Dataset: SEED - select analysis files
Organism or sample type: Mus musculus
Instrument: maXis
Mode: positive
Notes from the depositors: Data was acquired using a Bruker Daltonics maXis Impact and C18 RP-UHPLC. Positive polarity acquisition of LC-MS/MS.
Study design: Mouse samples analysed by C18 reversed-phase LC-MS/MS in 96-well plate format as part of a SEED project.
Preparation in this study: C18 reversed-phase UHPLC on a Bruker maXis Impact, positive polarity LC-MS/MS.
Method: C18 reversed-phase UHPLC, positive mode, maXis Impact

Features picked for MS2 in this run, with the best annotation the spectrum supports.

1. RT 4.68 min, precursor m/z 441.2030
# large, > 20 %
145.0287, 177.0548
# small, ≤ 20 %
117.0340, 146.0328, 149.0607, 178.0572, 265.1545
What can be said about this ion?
Best structure, with high confidence: Diferuloyl putrescine, COc1cc(C=CC(=O)NCCCCNC(=O)C=Cc2ccc(O)c(OC)c2)ccc1O (C24H28N2O6, [M+H]+). Class: Cinnamic acids and derivatives.
Chance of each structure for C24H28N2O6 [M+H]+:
Diferuloyl putrescine, COc1cc(C=CC(=O)NCCCCNC(=O)C=Cc2ccc(O)c(OC)c2)ccc1O 92%
something else 8%
Assigned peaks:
117.0340 C8H5O+
145.0287 C9H5O2+
177.0548 C10H9O3+ feruloyl acylium
265.1545 C14H21N2O3+ from *NCCCCNC(=O)C=Cc1ccc(O)c(OC)c1

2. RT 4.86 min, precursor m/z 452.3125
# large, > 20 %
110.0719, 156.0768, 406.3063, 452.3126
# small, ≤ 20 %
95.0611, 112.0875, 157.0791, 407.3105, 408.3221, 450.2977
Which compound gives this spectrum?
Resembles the [M+H]+ spectrum of FA 18:2 amide of histidine (m/z 418.3064); the precursor differs by +H2O2. Likely C24H41N3O5, observed as [M+H]+. Most simply two hydroxyls across a double bond, position undetermined. The scaffold is a hypothesis.
Assigned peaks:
95.0611 C5H7N2+
110.0719 C5H8N3+
112.0875 C5H10N3+
156.0768 C6H10N3O2+
406.3063 C23H40N3O3+
452.3126 C24H42N3O5+ (precursor)

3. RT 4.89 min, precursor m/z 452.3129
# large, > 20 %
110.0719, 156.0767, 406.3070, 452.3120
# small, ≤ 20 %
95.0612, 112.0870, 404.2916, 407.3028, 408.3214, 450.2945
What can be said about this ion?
Level 3: related to FA 18:2 amide of histidine, with +H2O2 (+34.0055 Da). That gives C24H41N3O5 ([M+H]+). Treat the relationship as a lead only.
Assigned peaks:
95.0612 C5H7N2+
110.0719 C5H8N3+
112.0870 C5H10N3+
156.0767 C6H10N3O2+
406.3070 C23H40N3O3+
452.3120 C24H42N3O5+ (precursor)

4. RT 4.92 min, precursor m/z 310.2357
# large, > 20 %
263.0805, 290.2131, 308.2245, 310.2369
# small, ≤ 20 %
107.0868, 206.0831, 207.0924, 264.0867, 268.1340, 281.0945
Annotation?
Unassigned.

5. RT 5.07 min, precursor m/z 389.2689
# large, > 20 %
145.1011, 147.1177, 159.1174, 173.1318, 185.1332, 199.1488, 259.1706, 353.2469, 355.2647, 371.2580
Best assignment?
Ion formula C24H37O4+; adduct and structure open. Class: Steroids and steroid derivatives.
Assigned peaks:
145.1011 C11H13+
147.1177 C11H15+
159.1174 C12H15+
185.1332 C14H17+
199.1488 C15H19+
259.1706 C17H23O2+
353.2469 C24H33O2+
371.2580 C24H35O3+

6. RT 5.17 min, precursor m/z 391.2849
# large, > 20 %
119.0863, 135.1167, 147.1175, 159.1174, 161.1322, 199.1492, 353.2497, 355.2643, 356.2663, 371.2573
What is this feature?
C24H39O4+; most likely C24H38O4 as [M+H]+. No structure assigned. Class: Steroids and steroid derivatives.
Chance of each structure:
CC(CCC(=O)O)C1CCC2C3CC(=O)C4CC(O)CCC4(C)C3CCC12C as [M+H]+ 16%
3beta,7beta-Dihydroxychol-5-en-24-oic Acid, CC(CCC(=O)O)C1CCC2C3C(O)C=C4CC(O)CCC4(C)C3CCC12C as [M+H]+ 6%
Muricholic acid, CC(CCC(=O)O)C1CCC2C3C(O)C(O)C4CC(O)CCC4(C)C3CCC12C as [M+H-H2O]+ 4%
12alpha-hydroxy-3-oxo-5beta-cholan-24-oate, CC(CCC(=O)O)C1CCC2C3CCC4CC(=O)CCC4(C)C3CC(O)C12C as [M+H]+ 4%
something else 70%
Assigned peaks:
119.0863 C9H11+
135.1167 C10H15+
147.1175 C11H15+
159.1174 C12H15+
161.1322 C12H17+
199.1492 C15H19+
355.2643 C24H35O2+

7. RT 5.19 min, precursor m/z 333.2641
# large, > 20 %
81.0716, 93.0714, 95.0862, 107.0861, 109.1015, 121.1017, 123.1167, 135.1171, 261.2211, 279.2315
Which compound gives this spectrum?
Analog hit: 8-hydroxy-8-(3-octyloxiran-2-yl)octanoic acid | CCCCCCCCC1OC1C(O)CCCCCCC(=O)O | [M+H]+ | delta +18.0106 | +H2O. Ion formula C18H37O5+. Probably water added: a hydrated form, or a less dehydrated ion of the same compound; the site is not known. The scaffold is a hypothesis.
Assigned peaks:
95.0862 C7H11+
107.0861 C8H11+
109.1015 C8H13+
121.1017 C9H13+
123.1167 C9H15+
135.1171 C10H15+
261.2211 C18H29O+
279.2315 C18H31O2+

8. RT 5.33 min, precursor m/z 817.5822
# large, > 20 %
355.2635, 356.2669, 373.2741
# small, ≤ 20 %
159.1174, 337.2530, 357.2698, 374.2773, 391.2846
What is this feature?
Ion formula C48H81O10+; adduct and structure open. Class: Steroids and steroid derivatives.
Chance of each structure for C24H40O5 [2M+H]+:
cholic acid, CC(CCC(=O)O)C1CCC2C3C(O)CC4CC(O)CCC4(C)C3CC(O)C12C 30%
something else 70%
Assigned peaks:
159.1174 C12H15+
337.2530 C24H33O+
355.2635 C24H35O2+
373.2741 C24H37O3+

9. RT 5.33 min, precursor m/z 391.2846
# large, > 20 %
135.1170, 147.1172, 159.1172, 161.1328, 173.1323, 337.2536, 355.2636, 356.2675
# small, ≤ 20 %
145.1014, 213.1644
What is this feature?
C24H39O4+; most likely C24H38O4 as [M+H]+. No structure assigned. Class: Steroids and steroid derivatives.
Chance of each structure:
CC(CCC(=O)O)C1CCC2C3CC(=O)C4CC(O)CCC4(C)C3CCC12C as [M+H]+ 16%
3beta,7beta-Dihydroxychol-5-en-24-oic Acid, CC(CCC(=O)O)C1CCC2C3C(O)C=C4CC(O)CCC4(C)C3CCC12C as [M+H]+ 6%
Muricholic acid, CC(CCC(=O)O)C1CCC2C3C(O)C(O)C4CC(O)CCC4(C)C3CCC12C as [M+H-H2O]+ 4%
12alpha-hydroxy-3-oxo-5beta-cholan-24-oate, CC(CCC(=O)O)C1CCC2C3CCC4CC(=O)CCC4(C)C3CC(O)C12C as [M+H]+ 4%
something else 70%
Assigned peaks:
135.1170 C10H15+
145.1014 C11H13+
147.1172 C11H15+
159.1172 C12H15+
161.1328 C12H17+
173.1323 C13H17+
213.1644 C16H21+
337.2536 C24H33O+
355.2636 C24H35O2+

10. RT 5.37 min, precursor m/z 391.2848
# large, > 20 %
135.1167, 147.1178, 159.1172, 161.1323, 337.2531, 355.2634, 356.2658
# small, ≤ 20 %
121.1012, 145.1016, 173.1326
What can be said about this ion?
Ion formula C24H39O4+; adduct and structure open. Class: Steroids and steroid derivatives. May be an in-source fragment.
Assigned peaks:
121.1012 C9H13+
135.1167 C10H15+
145.1016 C11H13+
147.1178 C11H15+
159.1172 C12H15+
161.1323 C12H17+
173.1326 C13H17+
337.2531 C24H33O+
355.2634 C24H35O2+

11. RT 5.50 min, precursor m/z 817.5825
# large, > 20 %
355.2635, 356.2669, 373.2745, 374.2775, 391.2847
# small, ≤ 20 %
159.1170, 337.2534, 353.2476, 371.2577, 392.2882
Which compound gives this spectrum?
Ion formula C48H81O10+; adduct and structure open. Class: Steroids and steroid derivatives.
Chance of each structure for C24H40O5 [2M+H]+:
cholic acid, CC(CCC(=O)O)C1CCC2C3C(O)CC4CC(O)CCC4(C)C3CC(O)C12C 30%
something else 70%
Assigned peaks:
159.1170 C12H15+
337.2534 C24H33O+
353.2476 C24H33O2+
355.2635 C24H35O2+
371.2577 C24H35O3+
373.2745 C24H37O3+
391.2847 C24H39O4+

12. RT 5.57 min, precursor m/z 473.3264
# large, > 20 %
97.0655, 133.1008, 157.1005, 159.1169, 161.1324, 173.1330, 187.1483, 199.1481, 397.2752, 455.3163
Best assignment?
Ion formula C29H45O5+; adduct and structure open.
Assigned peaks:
97.0655 C6H9O+
133.1008 C10H13+
157.1005 C12H13+
159.1169 C12H15+
161.1324 C12H17+
173.1330 C13H17+
187.1483 C14H19+
199.1481 C15H19+
397.2752 C26H37O3+
455.3163 C29H43O4+

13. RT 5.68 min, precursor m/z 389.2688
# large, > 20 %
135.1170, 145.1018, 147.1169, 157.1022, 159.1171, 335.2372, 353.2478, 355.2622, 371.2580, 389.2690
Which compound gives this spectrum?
Ion formula C24H37O4+; adduct and structure open. Class: Steroids and steroid derivatives.
Chance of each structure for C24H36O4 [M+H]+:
3,7-Diketocholanic acid, CC(CCC(=O)O)C1CCC2C3C(=O)CC4CC(=O)CCC4(C)C3CCC12C 7%
3,6-Diketocholanic acid, CC(CCC(=O)O)C1CCC2C3CC(=O)C4CC(=O)CCC4(C)C3CCC12C 4%
something else 89%
Assigned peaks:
135.1170 C10H15+
145.1018 C11H13+
147.1169 C11H15+
157.1022 C12H13+
159.1171 C12H15+
335.2372 C24H31O+
353.2478 C24H33O2+
371.2580 C24H35O3+
389.2690 C24H37O4+ (precursor)

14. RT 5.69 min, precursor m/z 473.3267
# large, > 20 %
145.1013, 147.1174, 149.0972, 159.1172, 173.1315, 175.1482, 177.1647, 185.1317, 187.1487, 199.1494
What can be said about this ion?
C29H45O5+; most likely C29H44O5 as [M+H]+. No structure assigned.
Assigned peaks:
145.1013 C11H13+
147.1174 C11H15+
149.0972 C10H13O+
159.1172 C12H15+
175.1482 C13H19+
177.1647 C13H21+
187.1487 C14H19+
199.1494 C15H19+

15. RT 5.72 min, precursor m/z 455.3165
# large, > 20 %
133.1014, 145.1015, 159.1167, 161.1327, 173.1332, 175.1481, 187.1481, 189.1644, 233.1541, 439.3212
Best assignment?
Ion formula C29H43O4+; adduct and structure open.
Assigned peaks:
133.1014 C10H13+
145.1015 C11H13+
159.1167 C12H15+
161.1327 C12H17+
173.1332 C13H17+
175.1481 C13H19+
187.1481 C14H19+
189.1644 C14H21+
233.1541 C15H21O2+

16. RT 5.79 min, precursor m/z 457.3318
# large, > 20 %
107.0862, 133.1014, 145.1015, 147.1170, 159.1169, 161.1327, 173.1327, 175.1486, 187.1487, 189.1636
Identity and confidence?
C29H45O4+; most likely C29H44O4 as [M+H]+. No structure assigned.
Assigned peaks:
107.0862 C8H11+
133.1014 C10H13+
145.1015 C11H13+
147.1170 C11H15+
159.1169 C12H15+
161.1327 C12H17+
173.1327 C13H17+
175.1486 C13H19+
187.1487 C14H19+
189.1636 C14H21+

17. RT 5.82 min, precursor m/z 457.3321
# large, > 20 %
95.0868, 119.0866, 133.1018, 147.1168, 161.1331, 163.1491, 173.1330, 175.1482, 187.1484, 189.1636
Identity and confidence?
C29H45O4+; most likely C29H44O4 as [M+H]+. No structure assigned.
Chance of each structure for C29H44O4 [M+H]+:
30-Norhederagenin, C=C1CCC2(C(=O)O)CCC3(C)C(=CCC4C5(C)CCC(O)C(C)(CO)C5CCC43C)C2C1 17%
something else 83%
Assigned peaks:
119.0866 C9H11+
133.1018 C10H13+
147.1168 C11H15+
161.1331 C12H17+
163.1491 C12H19+
173.1330 C13H17+
175.1482 C13H19+
187.1484 C14H19+
189.1636 C14H21+

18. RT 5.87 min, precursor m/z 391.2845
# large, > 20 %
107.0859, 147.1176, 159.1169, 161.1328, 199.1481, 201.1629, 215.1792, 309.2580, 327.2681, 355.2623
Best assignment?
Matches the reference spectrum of 12-Ketolithocholic acid. Formula C24H38O4, ion [M+H]+, structure CC(CCC(=O)O)C1CCC2C3CCC4CC(O)CCC4(C)C3CC(=O)C12C. Isomers are not excluded. (Lipids and lipid-like molecules / Steroids and steroid derivatives).
Assigned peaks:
107.0859 C8H11+
147.1176 C11H15+
159.1169 C12H15+
161.1328 C12H17+
199.1481 C15H19+
215.1792 C16H23+
309.2580 C23H33+
327.2681 C23H35O+

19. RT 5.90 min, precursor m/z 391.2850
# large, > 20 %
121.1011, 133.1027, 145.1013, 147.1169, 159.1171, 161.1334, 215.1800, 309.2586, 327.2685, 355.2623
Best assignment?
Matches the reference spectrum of 12-Ketolithocholic acid. Formula C24H38O4, ion [M+H]+, structure CC(CCC(=O)O)C1CCC2C3CCC4CC(O)CCC4(C)C3CC(=O)C12C. Class: Lipids and lipid-like molecules > Steroids and steroid derivatives.
Assigned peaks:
121.1011 C9H13+
145.1013 C11H13+
147.1169 C11H15+
159.1171 C12H15+
161.1334 C12H17+
215.1800 C16H23+
309.2586 C23H33+
327.2685 C23H35O+

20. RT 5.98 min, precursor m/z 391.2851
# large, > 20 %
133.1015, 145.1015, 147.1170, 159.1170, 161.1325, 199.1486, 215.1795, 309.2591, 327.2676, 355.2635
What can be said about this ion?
C24H39O4+; most likely C24H38O4 as [M+H]+. No structure assigned. Class: Steroids and steroid derivatives.
Chance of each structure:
CC(CCC(=O)O)C1CCC2C3CC(=O)C4CC(O)CCC4(C)C3CCC12C as [M+H]+ 16%
3beta,7beta-Dihydroxychol-5-en-24-oic Acid, CC(CCC(=O)O)C1CCC2C3C(O)C=C4CC(O)CCC4(C)C3CCC12C as [M+H]+ 6%
Muricholic acid, CC(CCC(=O)O)C1CCC2C3C(O)C(O)C4CC(O)CCC4(C)C3CCC12C as [M+H-H2O]+ 4%
12alpha-hydroxy-3-oxo-5beta-cholan-24-oate, CC(CCC(=O)O)C1CCC2C3CCC4CC(=O)CCC4(C)C3CC(O)C12C as [M+H]+ 4%
something else 70%
Assigned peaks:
133.1015 C10H13+
145.1015 C11H13+
147.1170 C11H15+
159.1170 C12H15+
161.1325 C12H17+
199.1486 C15H19+
215.1795 C16H23+
309.2591 C23H33+
355.2635 C24H35O2+

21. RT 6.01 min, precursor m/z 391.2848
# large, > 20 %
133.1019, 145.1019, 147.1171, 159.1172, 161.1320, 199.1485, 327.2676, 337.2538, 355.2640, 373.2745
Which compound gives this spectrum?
C24H39O4+; most likely C24H38O4 as [M+H]+. No structure assigned. Class: Steroids and steroid derivatives.
Chance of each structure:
CC(CCC(=O)O)C1CCC2C3CC(=O)C4CC(O)CCC4(C)C3CCC12C as [M+H]+ 16%
3beta,7beta-Dihydroxychol-5-en-24-oic Acid, CC(CCC(=O)O)C1CCC2C3C(O)C=C4CC(O)CCC4(C)C3CCC12C as [M+H]+ 6%
Muricholic acid, CC(CCC(=O)O)C1CCC2C3C(O)C(O)C4CC(O)CCC4(C)C3CCC12C as [M+H-H2O]+ 4%
12alpha-hydroxy-3-oxo-5beta-cholan-24-oate, CC(CCC(=O)O)C1CCC2C3CCC4CC(=O)CCC4(C)C3CC(O)C12C as [M+H]+ 4%
something else 70%
Assigned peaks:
133.1019 C10H13+
145.1019 C11H13+
147.1171 C11H15+
159.1172 C12H15+
161.1320 C12H17+
199.1485 C15H19+
337.2538 C24H33O+
355.2640 C24H35O2+
373.2745 C24H37O3+

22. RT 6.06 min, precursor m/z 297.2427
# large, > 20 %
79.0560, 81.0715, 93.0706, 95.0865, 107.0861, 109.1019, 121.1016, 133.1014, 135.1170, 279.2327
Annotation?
Ion formula C18H33O3+; adduct and structure open.
Assigned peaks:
93.0706 C7H9+
95.0865 C7H11+
107.0861 C8H11+
109.1019 C8H13+
121.1016 C9H13+
133.1014 C10H13+
135.1170 C10H15+
279.2327 C18H31O2+

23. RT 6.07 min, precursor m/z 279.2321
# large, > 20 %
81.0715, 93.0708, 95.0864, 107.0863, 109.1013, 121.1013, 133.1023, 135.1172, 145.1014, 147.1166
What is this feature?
Ion formula C18H31O2+; adduct and structure open. Class: Fatty Acyls.
Assigned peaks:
93.0708 C7H9+
95.0864 C7H11+
107.0863 C8H11+
109.1013 C8H13+
121.1013 C9H13+
133.1023 C10H13+
135.1172 C10H15+
145.1014 C11H13+
147.1166 C11H15+

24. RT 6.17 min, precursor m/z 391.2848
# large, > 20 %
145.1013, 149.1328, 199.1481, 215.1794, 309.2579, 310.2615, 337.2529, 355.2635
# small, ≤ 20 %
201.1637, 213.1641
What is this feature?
C24H38O4, seen as [M+H]+. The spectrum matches 12-Ketolithocholic acid, CC(CCC(=O)O)C1CCC2C3CCC4CC(O)CCC4(C)C3CC(=O)C12C (MSI level 2). (Lipids and lipid-like molecules / Steroids and steroid derivatives).
Assigned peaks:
145.1013 C11H13+
149.1328 C11H17+
199.1481 C15H19+
201.1637 C15H21+
213.1641 C16H21+
215.1794 C16H23+
309.2579 C23H33+
337.2529 C24H33O+
355.2635 C24H35O2+

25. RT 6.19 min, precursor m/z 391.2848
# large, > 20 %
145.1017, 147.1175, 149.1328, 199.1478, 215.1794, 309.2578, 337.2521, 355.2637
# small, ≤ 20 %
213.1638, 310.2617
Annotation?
[M+H]+ of 12-Ketolithocholic acid (C24H38O4); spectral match. CC(CCC(=O)O)C1CCC2C3CCC4CC(O)CCC4(C)C3CC(=O)C12C A positional isomer or stereoisomer could give the same spectrum. Class: Lipids and lipid-like molecules / Steroids and steroid derivatives.
Assigned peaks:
145.1017 C11H13+
147.1175 C11H15+
149.1328 C11H17+
199.1478 C15H19+
213.1638 C16H21+
215.1794 C16H23+
309.2578 C23H33+
337.2521 C24H33O+
355.2637 C24H35O2+

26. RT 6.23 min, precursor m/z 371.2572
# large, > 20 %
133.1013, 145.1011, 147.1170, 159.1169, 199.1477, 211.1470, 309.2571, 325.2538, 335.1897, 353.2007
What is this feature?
Ion formula C24H35O3+; adduct and structure open. Class: Steroids and steroid derivatives.
Chance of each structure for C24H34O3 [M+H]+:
CC(CCC(=O)O)C1CCC2C3C=CC4C=CCCC4(C)C3CC(=O)C12C (in silico) 10%
3-Oxo-5beta-chola-8(14),11-dien-24-oic Acid, CC(CCC(=O)O)C1CCC2=C3CCC4CC(=O)CCC4(C)C3C=CC21C 4%
something else 86%
Assigned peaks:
133.1013 C10H13+
145.1011 C11H13+
147.1170 C11H15+
159.1169 C12H15+
199.1477 C15H19+
325.2538 C23H33O+

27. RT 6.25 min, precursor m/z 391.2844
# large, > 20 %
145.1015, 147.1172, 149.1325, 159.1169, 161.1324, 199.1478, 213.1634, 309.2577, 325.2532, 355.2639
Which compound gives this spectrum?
[M+H]+ of C24H38O4. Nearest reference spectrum 12-Ketolithocholic acid, CC(CCC(=O)O)C1CCC2C3CCC4CC(O)CCC4(C)C3CC(=O)C12C; the fit is partial, so an isomer is as likely. Class: Steroids and steroid derivatives.
Assigned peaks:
145.1015 C11H13+
147.1172 C11H15+
149.1325 C11H17+
159.1169 C12H15+
161.1324 C12H17+
199.1478 C15H19+
213.1634 C16H21+
309.2577 C23H33+
355.2639 C24H35O2+

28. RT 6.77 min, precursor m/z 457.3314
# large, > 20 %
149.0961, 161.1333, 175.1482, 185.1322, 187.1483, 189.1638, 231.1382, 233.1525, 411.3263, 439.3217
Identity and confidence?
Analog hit: Betulonic acid | C=C(C)C1CCC2(C(=O)O)CCC3(C)C(CCC4C5(C)CCC(=O)C(C)(C)C5CCC43C)C12 | [M+H]+ | delta +1.9793 | +O -CH2. Formula C29H44O4, [M+H]+. The scaffold is a hypothesis.
Assigned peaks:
149.0961 C10H13O+
161.1333 C12H17+
175.1482 C13H19+
185.1322 C14H17+
187.1483 C14H19+
189.1638 C14H21+
411.3263 C28H43O2+
439.3217 C29H43O3+

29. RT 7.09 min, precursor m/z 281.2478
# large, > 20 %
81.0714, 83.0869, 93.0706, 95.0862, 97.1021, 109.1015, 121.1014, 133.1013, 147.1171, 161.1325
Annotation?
Ion formula C18H33O2+; adduct and structure open. Class: Fatty Acyls.
Assigned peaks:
93.0706 C7H9+
95.0862 C7H11+
97.1021 C7H13+
109.1015 C8H13+
121.1014 C9H13+
133.1013 C10H13+
147.1171 C11H15+

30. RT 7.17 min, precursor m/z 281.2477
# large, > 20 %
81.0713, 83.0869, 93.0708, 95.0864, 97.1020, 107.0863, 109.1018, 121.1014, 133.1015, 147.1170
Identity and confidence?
Ion formula C18H33O2+; adduct and structure open. Class: Fatty Acyls.
Assigned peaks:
93.0708 C7H9+
95.0864 C7H11+
97.1020 C7H13+
107.0863 C8H11+
109.1018 C8H13+
121.1014 C9H13+
133.1015 C10H13+
147.1170 C11H15+

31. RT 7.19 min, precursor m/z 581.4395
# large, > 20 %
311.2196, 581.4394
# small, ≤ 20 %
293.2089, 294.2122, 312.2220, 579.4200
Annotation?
C32H62NaO7+; most likely C32H62O7 as [M+Na]+. No structure assigned.
Assigned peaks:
293.2089 C16H30NaO3+
311.2196 C16H32NaO4+
581.4394 C32H62NaO7+ (precursor)

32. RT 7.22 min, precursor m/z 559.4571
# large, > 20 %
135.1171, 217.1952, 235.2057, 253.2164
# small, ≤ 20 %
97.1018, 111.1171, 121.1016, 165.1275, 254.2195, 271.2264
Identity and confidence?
Ion formula C32H63O7+; adduct and structure open.
Assigned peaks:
97.1018 C7H13+
111.1171 C8H15+
121.1016 C9H13+
135.1171 C10H15+
165.1275 C11H17O+
217.1952 C16H25+
235.2057 C16H27O+
253.2164 C16H29O2+
271.2264 C16H31O3+

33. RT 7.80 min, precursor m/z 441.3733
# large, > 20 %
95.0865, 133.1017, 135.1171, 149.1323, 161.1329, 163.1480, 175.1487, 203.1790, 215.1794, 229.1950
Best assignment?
C30H48O2, seen as [M+H]+. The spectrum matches Soyaspongenol C, CC1(C)C=CC2(C)CCC3(C)C(=CCC4C5(C)CCC(O)C(C)(CO)C5CCC43C)C2C1 (MSI level 2). Regioisomers cannot be ruled out by MS2. Class: Prenol lipids.
Assigned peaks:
95.0865 C7H11+
133.1017 C10H13+
135.1171 C10H15+
149.1323 C11H17+
161.1329 C12H17+
163.1480 C12H19+
175.1487 C13H19+
203.1790 C15H23+
215.1794 C16H23+
229.1950 C17H25+

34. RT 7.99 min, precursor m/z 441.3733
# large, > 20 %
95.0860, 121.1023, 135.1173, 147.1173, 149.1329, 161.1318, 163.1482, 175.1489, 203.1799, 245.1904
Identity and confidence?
Ion formula C30H49O2+; adduct and structure open. Class: Prenol lipids.
Assigned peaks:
95.0860 C7H11+
121.1023 C9H13+
135.1173 C10H15+
147.1173 C11H15+
149.1329 C11H17+
161.1318 C12H17+
163.1482 C12H19+
175.1489 C13H19+
203.1799 C15H23+
245.1904 C17H25O+
